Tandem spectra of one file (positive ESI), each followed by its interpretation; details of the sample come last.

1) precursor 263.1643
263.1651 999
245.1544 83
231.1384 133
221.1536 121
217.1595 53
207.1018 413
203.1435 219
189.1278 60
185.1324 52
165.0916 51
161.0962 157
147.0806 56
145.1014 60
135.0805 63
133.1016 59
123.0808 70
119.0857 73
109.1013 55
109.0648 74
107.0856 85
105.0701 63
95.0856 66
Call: The ion is C16H23O3+. RT = 581 s.
Peak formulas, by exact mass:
  m/z 95.0856 C7H11+
  m/z 105.0701 C8H9+
  m/z 107.0856 C8H11+
  m/z 109.0648 C7H9O+
  m/z 109.1013 C8H13+
  m/z 119.0857 C9H11+
  m/z 123.0808 C8H11O+
  m/z 133.1016 C10H13+
  m/z 135.0805 C9H11O+
  m/z 145.1014 C11H13+
  m/z 147.0806 C10H11O+
  m/z 161.0962 C11H13O+
  m/z 165.0916 C10H13O2+
  m/z 185.1324 C14H17+
  m/z 189.1278 C13H17O+
  m/z 203.1435 C14H19O+
  m/z 207.1018 C12H15O3+
  m/z 217.1595 C15H21O+
  m/z 221.1536 C14H21O2+
  m/z 231.1384 C15H19O2+
  m/z 245.1544 C16H21O2+
  m/z 263.1651 C16H23O3+ (precursor)

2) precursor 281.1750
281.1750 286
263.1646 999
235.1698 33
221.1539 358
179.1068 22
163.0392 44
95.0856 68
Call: Ion C16H25O4+, likely [M+H]+ of C16H24O4; structure open. RT = 582 s.
Peak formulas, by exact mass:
  m/z 95.0856 C7H11+
  m/z 221.1539 C14H21O2+
  m/z 263.1646 C16H23O3+
  m/z 281.1750 C16H25O4+ (precursor)

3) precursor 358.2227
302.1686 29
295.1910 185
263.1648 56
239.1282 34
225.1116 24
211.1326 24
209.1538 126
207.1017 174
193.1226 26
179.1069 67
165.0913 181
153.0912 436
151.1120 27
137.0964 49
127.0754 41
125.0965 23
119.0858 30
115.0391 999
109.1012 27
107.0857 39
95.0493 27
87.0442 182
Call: Ion C18H32NO6+, likely [M+NH4]+ of C18H28O6; structure open. RT = 578 s.
Peak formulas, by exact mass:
  m/z 87.0442 C4H7O2+
  m/z 115.0391 C5H7O3+
  m/z 127.0754 C7H11O2+
  m/z 137.0964 C9H13O+
  m/z 153.0912 C9H13O2+
  m/z 165.0913 C10H13O2+
  m/z 179.1069 C11H15O2+
  m/z 209.1538 C13H21O2+
  m/z 263.1648 C16H23O3+
  m/z 295.1910 C17H27O4+

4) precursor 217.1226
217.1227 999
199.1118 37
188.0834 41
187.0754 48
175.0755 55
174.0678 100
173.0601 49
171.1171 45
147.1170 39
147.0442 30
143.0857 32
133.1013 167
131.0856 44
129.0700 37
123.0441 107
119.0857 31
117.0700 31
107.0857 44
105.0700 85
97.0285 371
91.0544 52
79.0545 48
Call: The ion is C14H17O2+. RT = 569 s.
Peak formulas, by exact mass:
  m/z 79.0545 C6H7+
  m/z 91.0544 C7H7+
  m/z 97.0285 C5H5O2+
  m/z 105.0700 C8H9+
  m/z 107.0857 C8H11+
  m/z 117.0700 C9H9+
  m/z 119.0857 C9H11+
  m/z 123.0441 C7H7O2+
  m/z 129.0700 C10H9+
  m/z 131.0856 C10H11+
  m/z 133.1013 C10H13+
  m/z 143.0857 C11H11+
  m/z 147.0442 C9H7O2+
  m/z 147.1170 C11H15+
  m/z 171.1171 C13H15+
  m/z 173.0601 C11H9O2+
  m/z 174.0678 C11H10O2+•
  m/z 175.0755 C11H11O2+
  m/z 187.0754 C12H11O2+
  m/z 188.0834 C12H12O2+•
  m/z 199.1118 C14H15O+
  m/z 217.1227 C14H17O2+ (precursor)

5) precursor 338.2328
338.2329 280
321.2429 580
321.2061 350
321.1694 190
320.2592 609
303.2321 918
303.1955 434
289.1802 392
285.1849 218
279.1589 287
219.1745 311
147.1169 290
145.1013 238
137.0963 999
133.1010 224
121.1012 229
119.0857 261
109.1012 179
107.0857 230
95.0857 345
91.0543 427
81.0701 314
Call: Ion C19H32NO4+, likely [M+NH4]+ of C19H28O4; structure open. RT = 582 s.
Peak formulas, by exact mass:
  m/z 81.0701 C6H9+
  m/z 91.0543 C7H7+
  m/z 95.0857 C7H11+
  m/z 107.0857 C8H11+
  m/z 109.1012 C8H13+
  m/z 119.0857 C9H11+
  m/z 121.1012 C9H13+
  m/z 133.1010 C10H13+
  m/z 137.0963 C9H13O+
  m/z 145.1013 C11H13+
  m/z 147.1169 C11H15+
  m/z 219.1745 C15H23O+
  m/z 279.1589 C16H23O4+
  m/z 285.1849 C19H25O2+
  m/z 289.1802 C18H25O3+
  m/z 303.1955 C19H27O3+
  m/z 321.2061 C19H29O4+
  m/z 338.2329 C19H32NO4+ (precursor)

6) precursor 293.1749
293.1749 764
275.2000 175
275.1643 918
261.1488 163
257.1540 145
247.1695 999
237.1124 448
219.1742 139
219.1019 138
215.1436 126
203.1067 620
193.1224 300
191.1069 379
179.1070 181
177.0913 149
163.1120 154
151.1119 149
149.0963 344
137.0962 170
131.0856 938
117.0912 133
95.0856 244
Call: The ion is C17H25O4+. RT = 585 s.
Peak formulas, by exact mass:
  m/z 95.0856 C7H11+
  m/z 117.0912 C6H13O2+
  m/z 131.0856 C10H11+
  m/z 137.0962 C9H13O+
  m/z 149.0963 C10H13O+
  m/z 151.1119 C10H15O+
  m/z 163.1120 C11H15O+
  m/z 177.0913 C11H13O2+
  m/z 179.1070 C11H15O2+
  m/z 191.1069 C12H15O2+
  m/z 193.1224 C12H17O2+
  m/z 203.1067 C13H15O2+
  m/z 215.1436 C15H19O+
  m/z 219.1019 C13H15O3+
  m/z 219.1742 C15H23O+
  m/z 237.1124 C13H17O4+
  m/z 247.1695 C16H23O2+
  m/z 257.1540 C17H21O2+
  m/z 261.1488 C16H21O3+
  m/z 275.1643 C17H23O3+
  m/z 293.1749 C17H25O4+ (precursor)

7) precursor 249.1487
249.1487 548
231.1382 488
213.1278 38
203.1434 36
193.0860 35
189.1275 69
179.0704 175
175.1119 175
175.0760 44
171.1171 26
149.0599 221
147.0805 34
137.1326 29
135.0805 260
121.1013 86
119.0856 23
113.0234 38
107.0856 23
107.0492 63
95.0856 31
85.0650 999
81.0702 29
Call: Ion C15H21O3+, likely [M+H]+ of C15H20O3; structure open. RT = 580 s.
Peak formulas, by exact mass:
  m/z 85.0650 C5H9O+
  m/z 107.0492 C7H7O+
  m/z 121.1013 C9H13+
  m/z 135.0805 C9H11O+
  m/z 149.0599 C9H9O2+
  m/z 175.0760 C11H11O2+
  m/z 175.1119 C12H15O+
  m/z 179.0704 C10H11O3+
  m/z 189.1275 C13H17O+
  m/z 231.1382 C15H19O2+
  m/z 249.1487 C15H21O3+ (precursor)

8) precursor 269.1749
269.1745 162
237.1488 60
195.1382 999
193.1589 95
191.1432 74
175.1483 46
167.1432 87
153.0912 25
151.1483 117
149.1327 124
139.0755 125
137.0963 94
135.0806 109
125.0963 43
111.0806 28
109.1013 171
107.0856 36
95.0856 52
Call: Ion C15H25O4+, likely [M+H]+ of C15H24O4; structure open. RT = 584 s.
Peak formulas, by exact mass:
  m/z 95.0856 C7H11+
  m/z 109.1013 C8H13+
  m/z 125.0963 C8H13O+
  m/z 135.0806 C9H11O+
  m/z 137.0963 C9H13O+
  m/z 139.0755 C8H11O2+
  m/z 149.1327 C11H17+
  m/z 151.1483 C11H19+
  m/z 167.1432 C11H19O+
  m/z 175.1483 C13H19+
  m/z 191.1432 C13H19O+
  m/z 193.1589 C13H21O+
  m/z 195.1382 C12H19O2+
  m/z 237.1488 C14H21O3+
  m/z 269.1745 C15H25O4+ (precursor)

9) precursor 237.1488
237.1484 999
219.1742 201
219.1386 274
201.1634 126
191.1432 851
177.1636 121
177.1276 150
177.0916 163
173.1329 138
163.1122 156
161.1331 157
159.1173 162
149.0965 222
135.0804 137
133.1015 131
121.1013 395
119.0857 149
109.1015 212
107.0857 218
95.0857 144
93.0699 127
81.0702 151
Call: Ion C14H21O3+, likely [M+H]+ of C14H20O3; structure open. RT = 582 s.
Peak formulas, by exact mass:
  m/z 81.0702 C6H9+
  m/z 93.0699 C7H9+
  m/z 95.0857 C7H11+
  m/z 107.0857 C8H11+
  m/z 109.1015 C8H13+
  m/z 119.0857 C9H11+
  m/z 121.1013 C9H13+
  m/z 133.1015 C10H13+
  m/z 135.0804 C9H11O+
  m/z 149.0965 C10H13O+
  m/z 159.1173 C12H15+
  m/z 161.1331 C12H17+
  m/z 163.1122 C11H15O+
  m/z 173.1329 C13H17+
  m/z 177.0916 C11H13O2+
  m/z 177.1276 C12H17O+
  m/z 191.1432 C13H19O+
  m/z 219.1386 C14H19O2+
  m/z 237.1484 C14H21O3+ (precursor)

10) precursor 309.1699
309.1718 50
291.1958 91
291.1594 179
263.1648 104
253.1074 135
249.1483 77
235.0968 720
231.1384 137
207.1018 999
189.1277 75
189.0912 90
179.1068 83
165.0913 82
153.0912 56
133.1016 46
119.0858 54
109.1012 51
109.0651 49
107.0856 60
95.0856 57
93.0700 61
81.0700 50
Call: The ion is C17H25O5+. RT = 567 s.
Peak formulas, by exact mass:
  m/z 81.0700 C6H9+
  m/z 93.0700 C7H9+
  m/z 95.0856 C7H11+
  m/z 107.0856 C8H11+
  m/z 109.0651 C7H9O+
  m/z 109.1012 C8H13+
  m/z 119.0858 C9H11+
  m/z 133.1016 C10H13+
  m/z 153.0912 C9H13O2+
  m/z 165.0913 C10H13O2+
  m/z 179.1068 C11H15O2+
  m/z 189.0912 C12H13O2+
  m/z 189.1277 C13H17O+
  m/z 207.1018 C12H15O3+
  m/z 231.1384 C15H19O2+
  m/z 235.0968 C13H15O4+
  m/z 249.1483 C15H21O3+
  m/z 253.1074 C13H17O5+
  m/z 263.1648 C16H23O3+
  m/z 291.1594 C17H23O4+
  m/z 309.1718 C17H25O5+ (precursor)

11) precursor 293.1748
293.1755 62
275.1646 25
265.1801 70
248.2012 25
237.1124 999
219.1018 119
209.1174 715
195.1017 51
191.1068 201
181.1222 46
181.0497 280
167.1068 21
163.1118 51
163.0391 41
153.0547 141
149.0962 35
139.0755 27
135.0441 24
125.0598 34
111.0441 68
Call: Ion C17H25O4+, likely [M+H]+ of C17H24O4; structure open. RT = 572 s.
Peak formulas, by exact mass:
  m/z 111.0441 C6H7O2+
  m/z 153.0547 C8H9O3+
  m/z 163.0391 C9H7O3+
  m/z 163.1118 C11H15O+
  m/z 181.0497 C9H9O4+
  m/z 181.1222 C11H17O2+
  m/z 191.1068 C12H15O2+
  m/z 195.1017 C11H15O3+
  m/z 209.1174 C12H17O3+
  m/z 219.1018 C13H15O3+
  m/z 237.1124 C13H17O4+
  m/z 265.1801 C16H25O3+
  m/z 293.1755 C17H25O4+ (precursor)

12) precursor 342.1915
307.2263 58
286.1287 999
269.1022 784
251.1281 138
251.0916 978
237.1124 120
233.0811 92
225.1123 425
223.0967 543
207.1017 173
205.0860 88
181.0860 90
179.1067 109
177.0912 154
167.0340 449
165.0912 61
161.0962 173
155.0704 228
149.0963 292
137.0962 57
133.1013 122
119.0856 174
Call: The ion is C17H28NO6+. RT = 578 s.
Peak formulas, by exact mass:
  m/z 119.0856 C9H11+
  m/z 133.1013 C10H13+
  m/z 137.0962 C9H13O+
  m/z 149.0963 C10H13O+
  m/z 155.0704 C8H11O3+
  m/z 161.0962 C11H13O+
  m/z 165.0912 C10H13O2+
  m/z 167.0340 C8H7O4+
  m/z 177.0912 C11H13O2+
  m/z 179.1067 C11H15O2+
  m/z 181.0860 C10H13O3+
  m/z 207.1017 C12H15O3+
  m/z 223.0967 C12H15O4+
  m/z 225.1123 C12H17O4+
  m/z 237.1124 C13H17O4+
  m/z 251.1281 C14H19O4+
  m/z 269.1022 C13H17O6+
  m/z 286.1287 C13H20NO6+

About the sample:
Source given for the study: Ocean Environmental Samples
Instrument: Q Exactive
Method: Q Exactive
Setting: ocean, CCE P2107 cruise
Project: 220420 CCEP2107JA EnvMetabOrbi
Tags: Ocean
MassIVE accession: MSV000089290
